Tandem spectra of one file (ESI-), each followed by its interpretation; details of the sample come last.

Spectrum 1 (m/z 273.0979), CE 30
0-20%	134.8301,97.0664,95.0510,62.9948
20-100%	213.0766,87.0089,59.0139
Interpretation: Fragment formulas: 213.0766 C10H13O5-, 59.0139 C2H3O2-. Ion formula C12H17O7-; adduct and structure open. (p = 0.99). RT 8.5 min.

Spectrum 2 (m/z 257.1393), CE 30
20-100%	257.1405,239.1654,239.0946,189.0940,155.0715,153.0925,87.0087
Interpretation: Ion formula C13H21O5-; adduct and structure open. (p = 0.93). RT 8.5 min.

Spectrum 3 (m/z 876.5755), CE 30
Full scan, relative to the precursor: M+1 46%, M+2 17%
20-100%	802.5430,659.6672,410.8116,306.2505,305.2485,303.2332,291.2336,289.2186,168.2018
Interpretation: Level 3: PC 39:7 | C47H80NO8P | [M+CH3COO]-. Only the total of carbons and double bonds is known. RT 8.5 min.

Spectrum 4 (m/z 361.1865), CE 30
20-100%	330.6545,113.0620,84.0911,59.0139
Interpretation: Ion formula C17H29O8-; adduct and structure open. (p = 0.96). RT 8.5 min.

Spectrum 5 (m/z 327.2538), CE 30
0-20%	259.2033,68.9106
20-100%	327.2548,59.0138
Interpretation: Ion formula C19H35O4-; adduct and structure open. (p = 0.98). RT 8.5 min.

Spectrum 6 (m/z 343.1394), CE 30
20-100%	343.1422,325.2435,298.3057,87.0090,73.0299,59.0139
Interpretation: Ion formula C16H23O8-; adduct and structure open. (p = 0.98). RT 8.5 min.

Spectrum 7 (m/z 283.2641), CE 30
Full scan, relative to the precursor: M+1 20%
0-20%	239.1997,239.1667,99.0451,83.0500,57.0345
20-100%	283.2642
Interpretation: Peaks explained: 99.0451 C5H7O2-, 83.0500 C5H7O-, 57.0345 C3H5O-. Ion formula C18H35O2-; adduct and structure open. Class: Fatty Acyls. Possibly formed in the source. (p = 1.00). RT 8.5 min.

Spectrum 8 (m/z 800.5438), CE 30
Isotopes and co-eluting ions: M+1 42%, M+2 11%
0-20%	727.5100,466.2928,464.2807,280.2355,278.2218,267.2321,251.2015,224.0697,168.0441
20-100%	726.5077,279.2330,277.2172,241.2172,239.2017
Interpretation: [M+CH3COO]- of PC 33:3, C41H76NO8P (rule-based lipid annotation). Only the total of carbons and double bonds is known. RT 8.5 min.

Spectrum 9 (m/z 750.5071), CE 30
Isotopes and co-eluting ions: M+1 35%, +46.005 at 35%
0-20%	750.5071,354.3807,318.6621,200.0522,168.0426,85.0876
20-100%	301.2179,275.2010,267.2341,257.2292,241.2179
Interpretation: C42H73NO8P-; most likely C42H74NO8P as [M-H]-. No structure assigned. Class: Glycerophospholipids. (p = 0.98). RT 8.5 min.
Candidates for C42H74NO8P [M-H]-, with the chance of each: PE-NMe2(15:0/20:5(5Z,8Z,11Z,14Z,17Z)), CCC=CCC=CCC=CCC=CCC=CCCCC(=O)OC(COC(=O)CCCCCCCCCCCCCC)COP(=O)(O)OCCN(C)C 0.24; PE-NMe2(20:5(5Z,8Z,11Z,14Z,17Z)/15:0), CCC=CCC=CCC=CCC=CCC=CCCCC(=O)OCC(COP(=O)(O)OCCN(C)C)OC(=O)CCCCCCCCCCCCCC 0.23; other 0.53

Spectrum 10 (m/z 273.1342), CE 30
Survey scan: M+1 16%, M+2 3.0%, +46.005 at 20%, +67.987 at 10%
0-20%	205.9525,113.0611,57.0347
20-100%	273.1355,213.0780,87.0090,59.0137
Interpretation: Ion formula C13H21O6-; adduct and structure open. (p = 1.00). RT 8.5 min.

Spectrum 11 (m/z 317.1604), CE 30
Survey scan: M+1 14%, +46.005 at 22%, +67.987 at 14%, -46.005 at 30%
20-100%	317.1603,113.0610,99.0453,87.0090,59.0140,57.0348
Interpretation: Ion formula C15H25O7-; adduct and structure open. (p = 0.92). RT 8.5 min.

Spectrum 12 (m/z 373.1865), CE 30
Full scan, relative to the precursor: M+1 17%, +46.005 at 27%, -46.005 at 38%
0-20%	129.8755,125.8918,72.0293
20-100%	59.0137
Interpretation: Ion formula C18H29O8-; adduct and structure open. (p = 0.96). RT 8.5 min.

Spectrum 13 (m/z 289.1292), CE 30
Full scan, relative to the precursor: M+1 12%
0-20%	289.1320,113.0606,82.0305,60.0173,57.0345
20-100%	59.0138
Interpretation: Best ion formula, uncertain: C13H21O7-. (p = 0.82). RT 8.5 min.

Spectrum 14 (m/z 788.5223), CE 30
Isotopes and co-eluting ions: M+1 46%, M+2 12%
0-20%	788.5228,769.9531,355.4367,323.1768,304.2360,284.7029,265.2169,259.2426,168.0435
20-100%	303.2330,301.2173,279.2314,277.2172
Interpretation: Peaks explained: 303.2330 C20H31O2-, 301.2173 C20H29O2-, 277.2172 C18H29O2-, 265.2169 C17H29O2-, 259.2426 C19H31-, 168.0435 C4H11NO4P-. C45H75NO8P-; most likely C45H76NO8P as [M-H]-. No structure assigned. (p = 0.98). RT 8.5 min.
Candidates for C45H76NO8P [M-H]-, with the chance of each: CCC=CCC=CCC=CCC=CCC=CCCCC(=O)OC(COC(=O)CCCCCCCC=CCC=CCCCCC)COP(=O)(O)OCCN(C)C 0.27; CCC=CCC=CCC=CCC=CCC=CCCCC(=O)OCC(COP(=O)(O)OCCN(C)C)OC(=O)CCCCCCCC=CCC=CCCCCC 0.21; other 0.52

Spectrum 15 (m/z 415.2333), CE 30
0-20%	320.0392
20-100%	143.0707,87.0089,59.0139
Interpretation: Ion formula C21H35O8-; adduct and structure open. (p = 0.98). RT 8.5 min.

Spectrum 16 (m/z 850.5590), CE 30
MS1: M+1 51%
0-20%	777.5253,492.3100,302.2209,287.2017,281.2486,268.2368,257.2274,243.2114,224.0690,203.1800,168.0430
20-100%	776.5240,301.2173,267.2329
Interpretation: Peaks explained: 776.5240 C44H75NO8P-, 301.2173 C20H29O2-, 267.2329 C17H31O2-. Level 3: PC 17:1_20:5 | C45H78NO8P | [M+CH3COO]-. RT 8.5 min.

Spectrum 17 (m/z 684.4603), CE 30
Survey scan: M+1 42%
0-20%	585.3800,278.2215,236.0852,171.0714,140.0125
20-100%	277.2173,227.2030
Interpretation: Level 3: PE 14:0_18:3 | C37H68NO8P | [M-H]-. Double-bond positions are not determined. RT 8.5 min.

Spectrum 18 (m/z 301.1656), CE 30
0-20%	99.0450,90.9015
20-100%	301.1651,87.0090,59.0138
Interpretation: Ion formula C15H25O6-; adduct and structure open. (p = 0.99). RT 8.5 min.

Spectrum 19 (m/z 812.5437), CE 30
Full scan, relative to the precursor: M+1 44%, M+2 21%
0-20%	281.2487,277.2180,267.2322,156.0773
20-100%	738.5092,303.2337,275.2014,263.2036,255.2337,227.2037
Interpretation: Fragments: 738.5092 C41H73NO8P-, 303.2337 C20H31O2-, 275.2014 C18H27O2-, 255.2337 C16H31O2-. Lipid: PC 16:0_18:4 (C42H76NO8P, [M+CH3COO]-). Chain lengths come from the fragments; sn-positions and double-bond positions are open. RT 8.5 min.

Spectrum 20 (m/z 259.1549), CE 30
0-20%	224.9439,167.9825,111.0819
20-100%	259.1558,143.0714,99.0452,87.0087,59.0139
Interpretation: Fragment formulas: 143.0714 C7H11O3-, 111.0819 C7H11O-, 99.0452 C5H7O2-, 87.0087 C3H3O3-, 59.0139 C2H3O2-. Ion formula C13H23O5-; adduct and structure open. (p = 1.00). RT 8.5 min.

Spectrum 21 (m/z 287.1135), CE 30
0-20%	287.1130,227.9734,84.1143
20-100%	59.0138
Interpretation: Ion formula C13H19O7-; adduct and structure open. (p = 0.96). RT 8.5 min.

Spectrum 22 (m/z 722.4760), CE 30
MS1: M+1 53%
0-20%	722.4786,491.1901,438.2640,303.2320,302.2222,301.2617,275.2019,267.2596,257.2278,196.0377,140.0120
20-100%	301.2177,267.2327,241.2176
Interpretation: Head-group and chain ions give phosphatidylethanolamine: PE 15:0_20:5, C40H70NO8P, [M-H]-. RT 8.5 min.

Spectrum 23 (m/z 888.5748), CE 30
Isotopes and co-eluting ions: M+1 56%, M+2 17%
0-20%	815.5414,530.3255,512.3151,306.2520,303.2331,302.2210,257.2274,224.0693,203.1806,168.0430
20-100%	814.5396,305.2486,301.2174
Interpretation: Fragments are those of a phosphatidylcholine. Mass fits PC 20:3_20:5, C48H80NO8P, as [M+CH3COO]-. Double-bond positions are not determined. RT 8.6 min.

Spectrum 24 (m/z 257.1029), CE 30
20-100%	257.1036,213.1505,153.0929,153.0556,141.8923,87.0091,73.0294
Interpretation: Ion formula C12H17O6-; adduct and structure open. (p = 0.91). RT 8.6 min.

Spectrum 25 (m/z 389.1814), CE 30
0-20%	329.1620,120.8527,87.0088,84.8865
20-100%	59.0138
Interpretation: Ion formula C18H29O9-; adduct and structure open. (p = 0.97). RT 8.6 min.

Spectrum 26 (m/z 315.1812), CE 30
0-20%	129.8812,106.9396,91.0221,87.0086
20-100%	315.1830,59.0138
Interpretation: Peaks explained: 87.0086 C3H3O3-, 59.0138 C2H3O2-. Ion formula C16H27O6-; adduct and structure open. (p = 0.92). RT 8.6 min.

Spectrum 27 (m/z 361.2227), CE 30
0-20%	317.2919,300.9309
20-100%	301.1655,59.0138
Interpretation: Ion formula C18H33O7-; adduct and structure open. (p = 0.92). RT 8.6 min.

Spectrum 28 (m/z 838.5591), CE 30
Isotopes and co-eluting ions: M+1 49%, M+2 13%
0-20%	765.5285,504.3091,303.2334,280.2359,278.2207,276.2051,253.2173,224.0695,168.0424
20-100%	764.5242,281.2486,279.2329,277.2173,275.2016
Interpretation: PC 36:5, C44H78NO8P, [M+CH3COO]-; phosphatidylcholine by its class-specific fragments. Only the total of carbons and double bonds is known. RT 8.6 min.

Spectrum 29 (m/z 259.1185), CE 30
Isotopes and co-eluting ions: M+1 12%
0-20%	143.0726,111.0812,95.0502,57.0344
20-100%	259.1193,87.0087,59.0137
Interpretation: Ion formula C12H19O6-; adduct and structure open. (p = 1.00). RT 8.6 min.

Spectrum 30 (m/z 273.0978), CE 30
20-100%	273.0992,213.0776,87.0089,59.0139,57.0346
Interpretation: Ion formula C12H17O7-; adduct and structure open. (p = 0.99). RT 8.6 min.

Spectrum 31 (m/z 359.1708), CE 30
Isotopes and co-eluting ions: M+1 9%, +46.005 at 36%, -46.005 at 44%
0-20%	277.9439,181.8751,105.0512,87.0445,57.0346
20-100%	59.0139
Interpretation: Fragments: 87.0445 C4H7O2-, 59.0139 C2H3O2-, 57.0346 C3H5O-. Ion formula C17H27O8-; adduct and structure open. (p = 0.99). RT 8.6 min.

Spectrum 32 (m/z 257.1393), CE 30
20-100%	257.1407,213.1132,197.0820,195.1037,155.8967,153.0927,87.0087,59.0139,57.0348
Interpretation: Ion formula C13H21O5-; adduct and structure open. (p = 1.00). RT 8.6 min.

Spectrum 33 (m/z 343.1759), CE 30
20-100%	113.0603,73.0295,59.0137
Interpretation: Ion formula C17H27O7-; adduct and structure open. (p = 0.99). RT 8.6 min.

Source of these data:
Organism or sample type: Caenorhabditis elegans
Mass spectrometer: Thermo Orbitrap ID-X Tribrid
Run details: genotype: wild type; medium: NGM plates with OP50, 51 mM NaCl; method: negative mode lipidomics, C18; time: day 1 adult; material: whole worms (day 1 adults); sample source: C.Elegans tissue
Dataset: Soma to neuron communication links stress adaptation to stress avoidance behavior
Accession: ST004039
